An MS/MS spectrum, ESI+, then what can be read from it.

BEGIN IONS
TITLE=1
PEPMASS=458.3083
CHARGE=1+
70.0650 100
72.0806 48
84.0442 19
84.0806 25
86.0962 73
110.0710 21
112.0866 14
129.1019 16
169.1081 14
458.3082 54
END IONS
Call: C20H40N7O5+; most likely C20H39N7O5 as [M+H]+. No structure assigned. RT = 2.3 min.
Peak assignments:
  70.0650: C4H8N+
  72.0806: C4H10N+
  84.0442: C4H6NO+
  84.0806: C5H10N+
  86.0962: C5H12N+
  110.0710: C5H8N3+
  112.0866: C5H10N3+
  129.1019: C6H13N2O+
  169.1081: C7H13N4O+
  458.3082: precursor

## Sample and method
Source: Mus musculus
MS platform: Q Exactive
Health: uninfected
Method: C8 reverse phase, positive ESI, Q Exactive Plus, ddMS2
Stomach position: middle
Material: stomach tissue
Time: 89 days
Data set: Mice GIMap Stomach Positive
Repository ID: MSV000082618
